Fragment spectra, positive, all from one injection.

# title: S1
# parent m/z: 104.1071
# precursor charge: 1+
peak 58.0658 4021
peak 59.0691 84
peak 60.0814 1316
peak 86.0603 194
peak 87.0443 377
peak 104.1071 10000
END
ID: Ion formula C5H14NO+; adduct and structure open. Likely class: Organonitrogen compounds. Retention time: 6.8 min. Collision energy 30.
Fragment ions: 104.1071 C5H14NO+ precursor; 60.0814 C3H10N+ (C2H4O lost); 58.0658 C3H8N+ (C2H6O lost)

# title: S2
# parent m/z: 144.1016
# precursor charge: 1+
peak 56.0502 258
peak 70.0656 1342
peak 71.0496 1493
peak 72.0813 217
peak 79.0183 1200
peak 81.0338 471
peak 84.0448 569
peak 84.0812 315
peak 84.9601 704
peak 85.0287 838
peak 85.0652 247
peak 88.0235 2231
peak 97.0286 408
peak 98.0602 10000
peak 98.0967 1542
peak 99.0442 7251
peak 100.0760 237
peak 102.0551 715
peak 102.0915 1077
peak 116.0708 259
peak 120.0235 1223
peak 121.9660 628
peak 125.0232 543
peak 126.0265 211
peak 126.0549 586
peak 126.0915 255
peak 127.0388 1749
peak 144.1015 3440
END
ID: Ion formula C7H14NO2+; adduct and structure open. Retention time: 6.8 min. Collision energy 30.
Fragment ions: 144.1015 C7H14NO2+ precursor; 102.0915 C5H12NO+ (C2H2O lost); 102.0551 C4H8NO2+ (C3H6 lost); 99.0442 C5H7O2+ (C2H7N lost); 98.0967 C6H12N+ (CH2O2 lost); 98.0602 C5H8NO+ (C2H6O lost); 85.0287 C4H5O2+ (C3H9N lost); 84.0448 C4H6NO+ (C3H8O lost); 81.0338 C5H5O+ (C2H9NO lost); 79.0183 C5H3O+ (C2H11NO lost); 71.0496 C4H7O+ (C3H7NO lost); 70.0656 C4H8N+ (C3H6O2 lost)

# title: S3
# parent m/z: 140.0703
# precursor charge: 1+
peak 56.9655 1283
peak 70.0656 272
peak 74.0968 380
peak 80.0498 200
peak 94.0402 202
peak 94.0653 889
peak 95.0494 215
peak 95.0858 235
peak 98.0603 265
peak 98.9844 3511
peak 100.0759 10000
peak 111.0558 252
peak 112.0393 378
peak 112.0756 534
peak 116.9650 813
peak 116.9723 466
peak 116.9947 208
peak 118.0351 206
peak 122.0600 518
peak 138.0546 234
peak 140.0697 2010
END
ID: Ion formula C7H10NO2+; adduct and structure open. Retention time: 6.8 min. Collision energy 30.
Fragment ions: 140.0697 C7H10NO2+ precursor; 122.0600 C7H8NO+ (H2O lost); 112.0756 C6H10NO+ (CO lost); 94.0653 C6H8N+ (CH2O2 lost)

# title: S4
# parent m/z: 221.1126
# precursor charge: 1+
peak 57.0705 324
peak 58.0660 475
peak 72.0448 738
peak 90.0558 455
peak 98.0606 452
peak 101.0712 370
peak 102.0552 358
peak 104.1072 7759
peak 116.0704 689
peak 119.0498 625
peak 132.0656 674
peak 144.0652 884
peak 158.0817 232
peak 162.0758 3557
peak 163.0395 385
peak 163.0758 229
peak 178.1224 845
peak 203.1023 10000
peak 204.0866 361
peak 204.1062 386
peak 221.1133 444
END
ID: Likely formula C8H16N2O5 ([M+H]+, ion C8H17N2O5+). Retention time: 6.8 min. Collision energy 30.
Possible structures for C8H16N2O5 [M+H]+ (probability): 5-amino-2-(2,3-dihydroxypropylamino)-5-oxopentanoic acid, NC(=O)CCC(NCC(O)CO)C(=O)O, p=8%; CC(NC(CCC(N)=O)C(=O)O)C(O)O, p=6%; none of these, p=86%
Fragment ions: 221.1133 C8H17N2O5+ precursor; 203.1023 C8H15N2O4+ (H2O lost); 162.0758 C6H12NO4+ (C2H5NO lost); 144.0652 C6H10NO3+ (C2H7NO2 lost); 132.0656 C5H10NO3+ (C3H7NO2 lost); 116.0704 C5H10NO2+ (C3H7NO3 lost); 104.1072 C5H14NO+ (C3H3NO4 lost); 98.0606 C5H8NO+ (C3H9NO4 lost); 90.0558 C3H8NO2+ (C5H9NO3 lost); 72.0448 C3H6NO+ (C5H11NO4 lost); 58.0660 C3H8N+ (C5H9NO5 lost)

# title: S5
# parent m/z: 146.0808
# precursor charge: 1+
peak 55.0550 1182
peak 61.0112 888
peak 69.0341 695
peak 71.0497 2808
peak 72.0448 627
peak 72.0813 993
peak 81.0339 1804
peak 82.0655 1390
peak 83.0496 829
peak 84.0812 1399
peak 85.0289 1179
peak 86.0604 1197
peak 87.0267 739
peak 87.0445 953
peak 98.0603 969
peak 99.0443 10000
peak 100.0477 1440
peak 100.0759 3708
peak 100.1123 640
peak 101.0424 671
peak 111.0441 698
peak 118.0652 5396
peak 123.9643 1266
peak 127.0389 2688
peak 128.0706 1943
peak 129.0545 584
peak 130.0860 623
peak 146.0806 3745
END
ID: Ion formula C6H12NO3+; adduct and structure open. Retention time: 6.9 min. Collision energy 30.
Fragment ions: 146.0806 C6H12NO3+ precursor; 129.0545 C6H9O3+ (NH3 lost); 128.0706 C6H10NO2+ (H2O lost); 111.0441 C6H7O2+ (H2O + NH3 lost); 100.0759 C5H10NO+ (CH2O2 lost); 99.0443 C5H7O2+ (CH5NO lost); 98.0603 C5H8NO+ (CH4O2 lost); 87.0445 C4H7O2+ (C2H5NO lost); 86.0604 C4H8NO+ (C2H4O2 lost); 85.0289 C4H5O2+ (C2H7NO lost); 84.0812 C5H10N+ (CH2O3 lost); 83.0496 C5H7O+ (CH5NO2 lost); 82.0655 C5H8N+ (CH2O2 + H2O lost); 81.0339 C5H5O+ (CH7NO2 lost); 72.0813 C4H10N+ (C2H2O3 lost); 72.0448 C3H6NO+ (C3H6O2 lost); 71.0497 C4H7O+ (C2H5NO2 lost); 69.0341 C4H5O+ (C2H7NO2 lost); 55.0550 C4H7+ (C2H5NO3 lost)

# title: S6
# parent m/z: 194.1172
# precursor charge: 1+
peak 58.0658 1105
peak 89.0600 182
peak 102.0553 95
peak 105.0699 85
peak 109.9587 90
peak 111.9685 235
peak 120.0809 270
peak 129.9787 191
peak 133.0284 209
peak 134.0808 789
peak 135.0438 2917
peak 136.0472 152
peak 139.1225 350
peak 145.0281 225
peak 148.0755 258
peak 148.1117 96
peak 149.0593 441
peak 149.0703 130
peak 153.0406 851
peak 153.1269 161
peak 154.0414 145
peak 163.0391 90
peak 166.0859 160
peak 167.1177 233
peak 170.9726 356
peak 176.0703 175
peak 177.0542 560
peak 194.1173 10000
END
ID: Ion formula C11H16NO2+; adduct and structure open. Retention time: 6.9 min. Collision energy 30.
Fragment ions: 194.1173 C11H16NO2+ precursor; 166.0859 C9H12NO2+ (C2H4 lost); 149.0593 C9H9O2+ (C2H7N lost); 148.0755 C9H10NO+ (C2H6O lost); 135.0438 C8H7O2+ (C3H9N lost); 120.0809 C8H10N+ (C3H6O2 lost); 58.0658 C3H8N+ (C8H8O2 lost)

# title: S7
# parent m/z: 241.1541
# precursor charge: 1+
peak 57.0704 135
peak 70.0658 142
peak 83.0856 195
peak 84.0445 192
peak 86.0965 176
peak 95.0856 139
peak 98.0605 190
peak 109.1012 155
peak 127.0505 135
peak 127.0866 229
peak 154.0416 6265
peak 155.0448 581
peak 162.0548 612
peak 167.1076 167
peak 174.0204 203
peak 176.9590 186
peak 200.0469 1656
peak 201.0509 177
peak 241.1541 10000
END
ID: No confident match or formula. Retention time: 6.9 min. Collision energy 30.

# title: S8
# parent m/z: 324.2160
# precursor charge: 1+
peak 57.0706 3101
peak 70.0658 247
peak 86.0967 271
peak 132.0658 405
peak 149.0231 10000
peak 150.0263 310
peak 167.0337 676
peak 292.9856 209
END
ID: Ion formula C18H30NO4+; adduct and structure open. Likely class: Benzene and substituted derivatives. Retention time: 6.9 min. Collision energy 30.
Fragment ions: 167.0337 C8H7O4+ (C10H23N lost); 149.0231 C8H5O3+ (C10H25NO lost); 57.0706 C4H9+

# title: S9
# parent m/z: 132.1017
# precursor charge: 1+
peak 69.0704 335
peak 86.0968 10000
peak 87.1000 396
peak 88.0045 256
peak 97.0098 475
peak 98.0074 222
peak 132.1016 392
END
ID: Likely formula C6H13NO2 ([M+H]+, ion C6H14NO2+). Retention time: 7.0 min. Collision energy 30.
Possible structures for C6H13NO2 [M+H]+ (probability): Leucine, CC(C)CC(N)C(=O)O, p=13%; Isoleucine, CCC(C)C(N)C(=O)O, p=6%; Norleucine, CCCCC(N)C(=O)O, p=4%; none of these, p=77%
Fragment ions: 132.1016 C6H14NO2+ precursor; 86.0968 C5H12N+ (CH2O2 lost)

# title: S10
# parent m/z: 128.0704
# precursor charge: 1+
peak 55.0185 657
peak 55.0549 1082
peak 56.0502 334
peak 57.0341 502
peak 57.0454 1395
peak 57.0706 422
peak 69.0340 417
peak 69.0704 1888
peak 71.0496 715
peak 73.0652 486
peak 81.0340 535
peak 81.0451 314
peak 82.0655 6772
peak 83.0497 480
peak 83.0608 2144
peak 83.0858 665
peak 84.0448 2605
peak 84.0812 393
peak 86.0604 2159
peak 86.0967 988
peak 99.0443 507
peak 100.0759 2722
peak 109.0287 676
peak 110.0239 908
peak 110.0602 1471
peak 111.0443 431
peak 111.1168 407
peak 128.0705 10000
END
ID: Ion formula C6H10NO2+; adduct and structure open. Retention time: 7.0 min. Collision energy 30.
Fragment ions: 128.0705 C6H10NO2+ precursor; 111.0443 C6H7O2+ (NH3 lost); 110.0602 C6H8NO+ (H2O lost); 100.0759 C5H10NO+ (CO lost); 99.0443 C5H7O2+ (CH3N lost); 86.0604 C4H8NO+ (C2H2O lost); 84.0812 C5H10N+ (CO2 lost); 84.0448 C4H6NO+ (C2H4O lost); 83.0497 C5H7O+ (CH3NO lost); 82.0655 C5H8N+ (CH2O2 lost); 81.0340 C5H5O+ (CH5NO lost); 73.0652 C4H9O+ (C2HNO lost); 71.0496 C4H7O+ (C2H3NO lost); 69.0704 C5H9+ (CHNO2 lost); 69.0340 C4H5O+ (C2H5NO lost); 57.0706 C4H9+ (C2HNO2 lost); 57.0341 C3H5O+ (C3H5NO lost); 56.0502 C3H6N+ (C3H4O2 lost); 55.0549 C4H7+ (C2H3NO2 lost); 55.0185 C3H3O+ (C3H7NO lost)

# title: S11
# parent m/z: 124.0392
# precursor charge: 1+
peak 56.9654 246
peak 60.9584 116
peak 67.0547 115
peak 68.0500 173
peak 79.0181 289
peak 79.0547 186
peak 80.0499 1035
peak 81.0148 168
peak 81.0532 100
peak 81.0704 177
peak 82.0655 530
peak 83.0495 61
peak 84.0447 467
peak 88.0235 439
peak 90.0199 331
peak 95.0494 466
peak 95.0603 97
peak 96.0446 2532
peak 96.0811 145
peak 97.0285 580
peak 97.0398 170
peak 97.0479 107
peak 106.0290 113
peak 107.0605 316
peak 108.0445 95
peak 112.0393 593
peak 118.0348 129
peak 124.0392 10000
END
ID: Ion formula C6H6NO2+; adduct and structure open. Retention time: 7.0 min. Collision energy 30.
Possible structures for C6H5NO2 [M+H]+ (probability): nicotinic acid, O=C(O)c1cccnc1, p=30%; none of these, p=70%
Fragment ions: 124.0392 C6H6NO2+ precursor; 106.0290 C6H4NO+ (H2O lost); 97.0285 C5H5O2+ (HCN lost); 96.0446 C5H6NO+ (CO lost); 80.0499 C5H6N+ (CO2 lost); 79.0181 C5H3O+ (CH3NO lost); 68.0500 C4H6N+ (C2O2 lost)

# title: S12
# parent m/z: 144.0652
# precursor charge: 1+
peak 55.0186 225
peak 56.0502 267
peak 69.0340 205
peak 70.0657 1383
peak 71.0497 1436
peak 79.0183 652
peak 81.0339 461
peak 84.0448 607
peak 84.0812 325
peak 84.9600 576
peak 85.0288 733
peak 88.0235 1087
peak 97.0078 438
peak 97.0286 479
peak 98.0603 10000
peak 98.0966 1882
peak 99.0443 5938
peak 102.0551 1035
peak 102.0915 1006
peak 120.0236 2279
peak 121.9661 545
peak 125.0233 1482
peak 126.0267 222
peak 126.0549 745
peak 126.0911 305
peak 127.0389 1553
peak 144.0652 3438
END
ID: Ion formula C6H10NO3+; adduct and structure open. Retention time: 7.0 min. Collision energy 30.
Fragment ions: 144.0652 C6H10NO3+ precursor; 127.0389 C6H7O3+ (NH3 lost); 126.0549 C6H8NO2+ (H2O lost); 102.0551 C4H8NO2+ (C2H2O lost); 99.0443 C5H7O2+ (CH3NO lost); 98.0603 C5H8NO+ (CH2O2 lost); 97.0286 C5H5O2+ (CH5NO lost); 85.0288 C4H5O2+ (C2H5NO lost); 84.0448 C4H6NO+ (C2H4O2 lost); 81.0339 C5H5O+ (CH5NO2 lost); 79.0183 C5H3O+ (CH7NO2 lost); 71.0497 C4H7O+ (C2H3NO2 lost); 70.0657 C4H8N+ (C2H2O3 lost)

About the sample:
Source: Mus musculus
MS platform: Thermo Q Exactive Orbitrap
Method: positive mode
Strain: C57BL/6
Time: day 21 after surgery
Treatment: unilateral ischemia-reperfusion (UIR)
Material: kidney
Sample: surgery: UIR
Study: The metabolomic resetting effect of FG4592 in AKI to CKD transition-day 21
